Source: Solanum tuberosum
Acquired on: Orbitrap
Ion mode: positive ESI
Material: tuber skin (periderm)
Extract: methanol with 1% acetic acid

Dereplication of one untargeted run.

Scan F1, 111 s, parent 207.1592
54.925[4]; 55.055[13] (C4H7+); 57.071[29] (C4H9+ (*CCCC)); 87.002[5]; 89.060[100] (C4H9O2+ (*CCOCCO)); 101.097[19] (C6H13O+ (*CCOCCCC)); 133.086[9] (C6H13O3+ (*CCOCCOCCO)); 133.100[5]; 145.122[5] (C8H17O2+ (*CCOCCOCCCC)); 151.097[6] (C6H15O4+ (*OCCOCCOCCO)); 189.054[5]
ID: C10H22O4, seen as [M+H]+; assigned to Triethylene glycol monobutyl ether, CCCCOCCOCCOCCO.
Possible structures for C10H22O4 [M+H]+ (probability): Triethylene glycol monobutyl ether, CCCCOCCOCCOCCO: 91%; not listed: 9%

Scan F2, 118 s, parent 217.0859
119.086[7] (C9H11+ (C4H2O3 lost)); 160.051[4]; 175.075[100] (C11H11O2+ (C2H2O lost)); 217.086[89] (C13H13O3+ precursor)
ID: Ion C13H13O3+, likely [M+H]+ of C13H12O3; structure open.

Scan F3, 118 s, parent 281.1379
81.070[10] (C6H9+); 83.050[24] (C5H7O+); 97.065[7] (C6H9O+); 119.049[8] (C8H7O+); 123.081[11] (C8H11O+); 125.059[8] (C7H9O2+); 139.039[19] (C7H7O3+); 151.075[18] (C9H11O2+); 154.062[46] (C8H10O3+•); 161.060[8] (C10H9O2+); 167.071[7] (C9H11O3+); 177.091[9] (C11H13O2+); 179.070[26] (C10H11O3+); 193.086[25] (C11H13O3+ (C4H8O2 lost)); 195.101[12] (C11H15O3+ (C4H6O2 lost)); 207.102[6] (C12H15O3+ (C3H6O2 lost)); 219.102[7] (C13H15O3+ (C2H6O2 lost)); 221.118[24] (C13H17O3+ (C2H4O2 lost)); 236.104[25] (C13H16O4+•); 237.111[47] (C13H17O4+ (C2H4O lost)); 264.138[6] (C15H20O4+•); 281.139[100] (C15H21O5+ precursor)
ID: The ion is C15H21O5+.

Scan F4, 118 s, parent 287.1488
67.055[10] (C5H7+); 79.055[6] (C6H7+); 93.070[10] (C7H9+); 95.050[32] (C6H7O+); 101.024[13] (C4H5O3+); 111.081[65] (C7H11O+); 113.060[100] (C6H9O2+); 115.039[14] (C5H7O3+); 139.075[91] (C8H11O2+); 157.086[42] (C8H13O3+); 184.170[24]
ID: Ion C14H23O6+, likely [M+H]+ of C14H22O6; structure open.
Possible structures for C14H22O6 [M+H]+ (probability): Acremodiol, CC1CCC(O)C=CC(=O)OC(C)C(O)CCC(=O)O1: 18%; 9,10-dihydro-(6R,11R,12R,14R)-colletodiol, CC1CC(O)C(O)CCC(=O)OC(C)CC=CC(=O)O1: 7%; 1-(5-oxooxolan-2-yl)ethyl (E)-4,7-dihydroxyoct-2-enoate, CC(O)CCC(O)C=CC(=O)OC(C)C1CCC(=O)O1: 4%; not listed: 71%

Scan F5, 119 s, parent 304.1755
53.081[5]; 93.070[8] (C7H9+); 95.050[17] (C6H7O+); 111.081[33] (C7H11O+); 113.060[100] (C6H9O2+); 115.039[12] (C5H7O3+); 121.064[7] (C8H9O+); 139.075[60] (C8H11O2+); 157.086[46] (C8H13O3+); 168.071[6]; 226.894[18]; 233.063[6]; 285.947[5]; 287.149[16] (C14H23O6+ (NH3 lost))
ID: The ion is C14H26NO6+.
